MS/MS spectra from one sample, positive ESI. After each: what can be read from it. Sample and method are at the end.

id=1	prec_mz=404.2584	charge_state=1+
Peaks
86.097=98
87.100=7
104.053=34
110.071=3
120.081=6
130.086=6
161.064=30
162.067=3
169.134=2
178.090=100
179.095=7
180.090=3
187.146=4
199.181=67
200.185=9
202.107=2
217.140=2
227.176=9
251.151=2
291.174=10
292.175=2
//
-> Ion C19H38N3O4S+, likely [M+H]+ of C19H37N3O4S; structure open. RT = 249 s.
Fragment ions: 86.097 C5H12N+; 104.053 C4H10NS+; 130.086 C6H12NO2+; 161.064 C7H13O2S+; 178.090 C7H16NO2S+; 199.181 C11H23N2O+; 227.176 C12H23N2O2+; 291.174 C13H27N2O3S+

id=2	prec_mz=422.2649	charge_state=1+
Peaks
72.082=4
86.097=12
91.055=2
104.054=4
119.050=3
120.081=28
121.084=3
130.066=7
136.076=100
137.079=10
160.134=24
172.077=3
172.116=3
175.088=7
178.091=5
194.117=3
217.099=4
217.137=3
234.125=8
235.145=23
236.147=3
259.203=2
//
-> Ion C22H36N3O5+, likely [M+H]+ of C22H35N3O5; structure open. Class: Polypeptides. RT = 246 s.
Fragment ions: 86.097 C5H12N+; 130.066 C9H8N+; 136.076 C8H10NO+; 160.134 C8H18NO2+; 175.088 C10H11N2O+; 234.125 C12H16N3O2+; 235.145 C13H19N2O2+
Chance of each structure for C22H35N3O5 [M+H]+: CCOC(=O)C(CC(C)C)NC(=O)C(NC(=O)C(N)Cc1ccc(O)cc1)C(C)C (in silico): 0.12; something else: 0.88

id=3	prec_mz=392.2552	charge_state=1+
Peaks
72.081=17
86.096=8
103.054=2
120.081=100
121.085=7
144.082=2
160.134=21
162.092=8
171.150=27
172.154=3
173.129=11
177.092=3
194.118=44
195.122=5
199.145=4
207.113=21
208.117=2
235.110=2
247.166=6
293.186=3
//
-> Ion C21H34N3O4+, likely [M+H]+ of C21H33N3O4; structure open. Class: Polypeptides. RT = 247 s.
Fragment ions: 72.081 C4H10N+; 86.096 C5H12N+; 160.134 C8H18NO2+; 162.092 C10H12NO+; 171.150 C9H19N2O+; 173.129 C8H17N2O2+; 194.118 C11H16NO2+; 207.113 C11H15N2O2+; 247.166 C11H23N2O4+
Chance of each structure for C21H33N3O4 [M+H]+: CCOC(=O)C(Cc1ccccc1)NC(=O)C(NC(=O)C(N)C(C)C)C(C)C (in silico): 0.23; something else: 0.77

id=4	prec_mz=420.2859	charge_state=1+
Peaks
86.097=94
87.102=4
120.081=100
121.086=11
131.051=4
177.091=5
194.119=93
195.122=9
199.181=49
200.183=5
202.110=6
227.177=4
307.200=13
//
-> Ion C23H38N3O4+, likely [M+H]+ of C23H37N3O4; structure open. Class: Polypeptides. RT = 277 s.
Fragment ions: 86.097 C5H12N+; 177.091 C11H13O2+; 194.119 C11H16NO2+; 199.181 C11H23N2O+
Chance of each structure for C23H37N3O4 [M+H]+: CCOC(=O)C(Cc1ccccc1)NC(=O)C(CC(C)C)NC(=O)C(N)CC(C)C (in silico): 0.11; CCOC(=O)C(Cc1ccccc1)NC(=O)C(CC(C)C)NC(=O)C(N)C(C)CC (in silico): 0.04; something else: 0.85

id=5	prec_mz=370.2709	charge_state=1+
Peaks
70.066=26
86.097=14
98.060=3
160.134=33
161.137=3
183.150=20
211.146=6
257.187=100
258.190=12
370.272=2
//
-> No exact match. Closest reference: diprotin A, CCC(C)C(N)C(=O)N1CCCC1C(=O)NC(C(=O)O)C(C)CC ([M+H]+ 342.2387), shifted by +28.0313 (+C2H4). (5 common, 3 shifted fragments) So [M+H]+ of C19H35N3O4. The link is tentative. RT = 244 s.
Fragment ions: 70.066 C4H8N+; 86.097 C5H12N+; 98.060 C5H8NO+; 160.134 C8H18NO2+; 183.150 C10H19N2O+; 257.187 C13H25N2O3+; 370.272 precursor

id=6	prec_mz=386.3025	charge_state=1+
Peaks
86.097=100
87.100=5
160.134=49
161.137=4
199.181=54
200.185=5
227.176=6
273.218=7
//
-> Ion C20H40N3O4+, likely [M+H]+ of C20H39N3O4; structure open. Class: Polypeptides. RT = 270 s.
Fragment ions: 86.097 C5H12N+; 160.134 C8H18NO2+; 199.181 C11H23N2O+; 227.176 C12H23N2O2+; 273.218 C14H29N2O3+

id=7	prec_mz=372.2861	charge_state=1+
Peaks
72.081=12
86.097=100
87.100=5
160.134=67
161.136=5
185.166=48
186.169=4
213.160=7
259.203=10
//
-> Ion C19H38N3O4+, likely [M+H]+ of C19H37N3O4; structure open. Class: Polypeptides. RT = 256 s.
Fragment ions: 72.081 C4H10N+; 86.097 C5H12N+; 160.134 C8H18NO2+; 185.166 C10H21N2O+; 213.160 C11H21N2O2+; 259.203 C13H27N2O3+

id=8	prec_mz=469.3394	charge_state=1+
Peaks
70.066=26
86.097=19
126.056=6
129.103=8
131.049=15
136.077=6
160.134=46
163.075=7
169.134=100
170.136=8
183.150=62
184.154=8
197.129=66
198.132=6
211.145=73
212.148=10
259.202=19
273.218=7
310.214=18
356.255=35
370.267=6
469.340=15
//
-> Ion C24H45N4O5+, likely [M+H]+ of C24H44N4O5; structure open. Class: Polypeptides. RT = 266 s.
Fragment ions: 70.066 C4H8N+; 86.097 C5H12N+; 131.049 C9H7O+; 136.077 C8H10NO+; 160.134 C8H18NO2+; 163.075 C10H11O2+; 169.134 C9H17N2O+; 183.150 C10H19N2O+; 197.129 C10H17N2O2+; 211.145 C11H19N2O2+; 259.202 C13H27N2O3+; 273.218 C14H29N2O3+; 310.214 C16H28N3O3+; 356.255 C18H34N3O4+; 469.340 precursor

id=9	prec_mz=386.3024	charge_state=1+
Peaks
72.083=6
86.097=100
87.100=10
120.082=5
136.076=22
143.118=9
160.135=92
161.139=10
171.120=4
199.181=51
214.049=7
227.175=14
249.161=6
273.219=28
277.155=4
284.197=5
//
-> Ion C20H40N3O4+, likely [M+H]+ of C20H39N3O4; structure open. Class: Polypeptides. RT = 269 s.
Fragment ions: 86.097 C5H12N+; 136.076 C8H10NO+; 143.118 C7H15N2O+; 160.135 C8H18NO2+; 199.181 C11H23N2O+; 227.175 C12H23N2O2+; 284.197 C14H26N3O3+

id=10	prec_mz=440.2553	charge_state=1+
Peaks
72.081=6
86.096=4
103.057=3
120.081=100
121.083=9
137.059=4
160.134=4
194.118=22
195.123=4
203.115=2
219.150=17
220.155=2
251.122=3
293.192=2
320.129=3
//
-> Ion C25H34N3O4+, likely [M+H]+ of C25H33N3O4; structure open. RT = 275 s.
Fragment ions: 72.081 C4H10N+; 86.096 C5H12N+; 137.059 C8H9O2+; 194.118 C11H16NO2+; 219.150 C13H19N2O+
Chance of each structure for C25H33N3O4 [M+H]+: CCOC(=O)C(Cc1ccccc1)NC(=O)C(NC(=O)C(N)Cc1ccccc1)C(C)C (in silico): 0.20; something else: 0.80

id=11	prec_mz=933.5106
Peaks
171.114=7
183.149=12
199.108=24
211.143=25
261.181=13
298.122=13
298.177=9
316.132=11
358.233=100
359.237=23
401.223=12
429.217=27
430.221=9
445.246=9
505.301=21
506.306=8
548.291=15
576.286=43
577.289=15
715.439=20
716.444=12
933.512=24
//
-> Unknown. RT = 291 s

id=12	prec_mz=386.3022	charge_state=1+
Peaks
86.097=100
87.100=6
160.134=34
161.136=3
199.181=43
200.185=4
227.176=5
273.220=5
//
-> Ion C20H40N3O4+, likely [M+H]+ of C20H39N3O4; structure open. Class: Polypeptides. RT = 272 s.
Fragment ions: 86.097 C5H12N+; 160.134 C8H18NO2+; 199.181 C11H23N2O+; 227.176 C12H23N2O2+

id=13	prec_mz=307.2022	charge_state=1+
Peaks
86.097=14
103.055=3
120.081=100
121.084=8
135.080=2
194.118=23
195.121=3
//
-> Ion C17H27N2O3+, likely [M+H]+ of C17H26N2O3; structure open. Class: Carboxylic acids and derivatives. RT = 244 s.
Fragment ions: 86.097 C5H12N+; 194.118 C11H16NO2+
Chance of each structure for C17H26N2O3 [M+H]+: CCOC(=O)C(Cc1ccccc1)NC(=O)C(N)CC(C)C: 0.07; CCOC(=O)C(Cc1ccccc1)NC(=O)C(N)C(C)CC (in silico): 0.06; something else: 0.87

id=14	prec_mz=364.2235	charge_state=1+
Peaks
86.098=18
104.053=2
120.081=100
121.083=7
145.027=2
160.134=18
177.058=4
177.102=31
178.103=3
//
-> Ion C19H30N3O4+, likely [M+H]+ of C19H29N3O4; structure open. RT = 251 s.
Fragment ions: 86.098 C5H12N+; 160.134 C8H18NO2+; 177.102 C10H13N2O+
Chance of each structure for C19H29N3O4 [M+H]+: CCOC(=O)C(CC(C)C)NC(=O)C(Cc1ccccc1)NC(=O)CN: 0.07; CCOC(=O)C(NC(=O)C(Cc1ccccc1)NC(=O)CN)C(C)CC: 0.05; something else: 0.88

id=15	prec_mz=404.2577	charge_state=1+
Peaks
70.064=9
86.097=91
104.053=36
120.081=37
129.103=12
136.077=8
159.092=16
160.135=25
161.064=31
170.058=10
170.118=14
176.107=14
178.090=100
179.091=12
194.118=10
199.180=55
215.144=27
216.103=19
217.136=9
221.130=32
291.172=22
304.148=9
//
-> Ion C19H38N3O4S+, likely [M+H]+ of C19H37N3O4S; structure open. RT = 252 s.
Fragment ions: 86.097 C5H12N+; 104.053 C4H10NS+; 159.092 C10H11N2+; 161.064 C7H13O2S+; 170.118 C9H16NO2+; 176.107 C11H14NO+; 178.090 C7H16NO2S+; 194.118 C11H16NO2+; 199.180 C11H23N2O+; 215.144 C15H19O+; 216.103 C13H14NO2+

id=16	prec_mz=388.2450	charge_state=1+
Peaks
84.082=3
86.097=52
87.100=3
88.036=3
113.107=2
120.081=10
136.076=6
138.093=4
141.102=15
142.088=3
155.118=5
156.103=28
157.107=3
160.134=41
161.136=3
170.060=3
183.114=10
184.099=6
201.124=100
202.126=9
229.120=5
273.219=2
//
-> Ion C18H34N3O6+, likely [M+H]+ of C18H33N3O6; structure open. Class: Polypeptides. RT = 243 s.
Fragment ions: 86.097 C5H12N+; 136.076 C8H10NO+; 141.102 C7H13N2O+; 155.118 C8H15N2O+; 156.103 C8H14NO2+; 160.134 C8H18NO2+; 201.124 C9H17N2O3+

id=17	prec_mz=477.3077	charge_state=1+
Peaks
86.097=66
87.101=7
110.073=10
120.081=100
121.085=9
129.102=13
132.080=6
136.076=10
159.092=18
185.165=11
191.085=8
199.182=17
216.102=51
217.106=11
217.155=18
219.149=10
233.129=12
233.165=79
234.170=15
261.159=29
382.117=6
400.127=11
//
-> Ion C25H41N4O5+, likely [M+H]+ of C25H40N4O5; structure open. Class: Polypeptides. RT = 250 s.
Fragment ions: 86.097 C5H12N+; 132.080 C9H10N+; 136.076 C8H10NO+; 159.092 C10H11N2+; 185.165 C10H21N2O+; 191.085 C15H11+; 199.182 C11H23N2O+; 216.102 C13H14NO2+; 217.155 C10H21N2O3+; 219.149 C13H19N2O+; 233.129 C13H17N2O2+; 233.165 C14H21N2O+

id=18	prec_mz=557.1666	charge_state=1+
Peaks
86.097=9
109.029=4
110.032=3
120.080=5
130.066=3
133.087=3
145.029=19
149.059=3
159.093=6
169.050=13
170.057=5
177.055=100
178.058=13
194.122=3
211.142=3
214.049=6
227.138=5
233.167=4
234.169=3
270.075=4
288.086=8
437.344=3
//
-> Ion formula C28H29O12+; adduct and structure open. RT = 293 s.
Fragment ions: 145.029 C9H5O2+; 169.050 C8H9O4+; 177.055 C10H9O3+

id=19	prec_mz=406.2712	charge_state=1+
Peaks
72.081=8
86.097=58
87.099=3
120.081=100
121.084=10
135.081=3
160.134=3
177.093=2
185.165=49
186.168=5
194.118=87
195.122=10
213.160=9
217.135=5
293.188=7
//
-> Ion C22H36N3O4+, likely [M+H]+ of C22H35N3O4; structure open. RT = 260 s.
Fragment ions: 72.081 C4H10N+; 86.097 C5H12N+; 185.165 C10H21N2O+; 194.118 C11H16NO2+; 213.160 C11H21N2O2+; 217.135 C13H17N2O+; 293.188 C16H25N2O3+
Chance of each structure for C22H35N3O4 [M+H]+: CCOC(=O)C(Cc1ccccc1)NC(=O)C(NC(=O)C(N)CC(C)C)C(C)C (in silico): 0.16; CCOC(=O)C(Cc1ccccc1)NC(=O)C(NC(=O)C(N)C(C)CC)C(C)C (in silico): 0.05; something else: 0.79

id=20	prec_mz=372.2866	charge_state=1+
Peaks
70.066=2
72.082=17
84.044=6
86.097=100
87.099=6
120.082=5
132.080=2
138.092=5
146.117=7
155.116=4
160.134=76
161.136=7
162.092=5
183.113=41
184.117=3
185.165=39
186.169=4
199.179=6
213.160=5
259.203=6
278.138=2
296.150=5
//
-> Ion C19H38N3O4+, likely [M+H]+ of C19H37N3O4; structure open. Class: Polypeptides. RT = 257 s.
Fragment ions: 72.082 C4H10N+; 84.044 C4H6NO+; 86.097 C5H12N+; 138.092 C8H12NO+; 146.117 C7H16NO2+; 160.134 C8H18NO2+; 162.092 C10H12NO+; 183.113 C9H15N2O2+; 185.165 C10H21N2O+; 213.160 C11H21N2O2+; 259.203 C13H27N2O3+

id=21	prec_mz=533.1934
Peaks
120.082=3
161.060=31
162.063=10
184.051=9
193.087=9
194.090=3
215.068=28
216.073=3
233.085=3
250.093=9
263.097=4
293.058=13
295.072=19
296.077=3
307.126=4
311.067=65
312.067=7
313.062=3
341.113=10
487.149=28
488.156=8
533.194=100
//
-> No annotation. RT = 303 s

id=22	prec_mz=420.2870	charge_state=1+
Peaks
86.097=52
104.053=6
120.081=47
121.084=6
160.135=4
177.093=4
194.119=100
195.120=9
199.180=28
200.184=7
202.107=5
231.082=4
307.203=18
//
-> Ion C23H38N3O4+, likely [M+H]+ of C23H37N3O4; structure open. Class: Polypeptides. RT = 274 s.
Fragment ions: 86.097 C5H12N+; 194.119 C11H16NO2+; 202.107 C9H16NO4+; 307.203 C17H27N2O3+
Chance of each structure for C23H37N3O4 [M+H]+: CCOC(=O)C(Cc1ccccc1)NC(=O)C(CC(C)C)NC(=O)C(N)CC(C)C (in silico): 0.11; CCOC(=O)C(Cc1ccccc1)NC(=O)C(CC(C)C)NC(=O)C(N)C(C)CC (in silico): 0.04; something else: 0.85

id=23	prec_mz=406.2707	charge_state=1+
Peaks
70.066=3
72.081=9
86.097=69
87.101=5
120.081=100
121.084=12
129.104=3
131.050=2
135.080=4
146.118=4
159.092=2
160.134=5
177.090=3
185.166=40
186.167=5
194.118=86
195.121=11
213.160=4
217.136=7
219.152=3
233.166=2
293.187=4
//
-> Ion C22H36N3O4+, likely [M+H]+ of C22H35N3O4; structure open. RT = 262 s.
Fragment ions: 72.081 C4H10N+; 86.097 C5H12N+; 135.080 C9H11O+; 146.118 C7H16NO2+; 160.134 C8H18NO2+; 185.166 C10H21N2O+; 194.118 C11H16NO2+; 213.160 C11H21N2O2+; 293.187 C16H25N2O3+
Chance of each structure for C22H35N3O4 [M+H]+: CCOC(=O)C(Cc1ccccc1)NC(=O)C(NC(=O)C(N)CC(C)C)C(C)C (in silico): 0.16; CCOC(=O)C(Cc1ccccc1)NC(=O)C(NC(=O)C(N)C(C)CC)C(C)C (in silico): 0.05; something else: 0.79

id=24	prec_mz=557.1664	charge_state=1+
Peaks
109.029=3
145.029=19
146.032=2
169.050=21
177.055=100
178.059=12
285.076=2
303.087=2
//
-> Ion formula C28H29O12+; adduct and structure open. Class: Cinnamic acids and derivatives. RT = 306 s.
Fragment ions: 145.029 C9H5O2+; 169.050 C8H9O4+; 177.055 C10H9O3+

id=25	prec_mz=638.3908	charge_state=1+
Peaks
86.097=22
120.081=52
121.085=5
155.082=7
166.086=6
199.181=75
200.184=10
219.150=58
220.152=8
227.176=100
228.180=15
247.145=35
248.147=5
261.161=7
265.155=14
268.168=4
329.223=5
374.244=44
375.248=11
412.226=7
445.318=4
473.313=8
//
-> Ion C35H52N5O6+, likely [M+H]+ of C35H51N5O6; structure open. RT = 277 s.
Fragment ions: 86.097 C5H12N+; 155.082 C7H11N2O2+; 166.086 C9H12NO2+; 199.181 C11H23N2O+; 219.150 C13H19N2O+; 227.176 C12H23N2O2+; 247.145 C14H19N2O2+; 261.161 C15H21N2O2+; 265.155 C14H21N2O3+; 329.223 C20H29N2O2+; 374.244 C21H32N3O3+; 473.313 C26H41N4O4+

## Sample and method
Source given for the study: food metagenome
Acquired on: maXis
Preparation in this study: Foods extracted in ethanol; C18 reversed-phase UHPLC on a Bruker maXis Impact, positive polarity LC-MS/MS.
Dose: 1x dilution
Extract: ethanol
Method: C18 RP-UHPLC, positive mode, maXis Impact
Material: food
Data set: FOOD Project - Plate 1
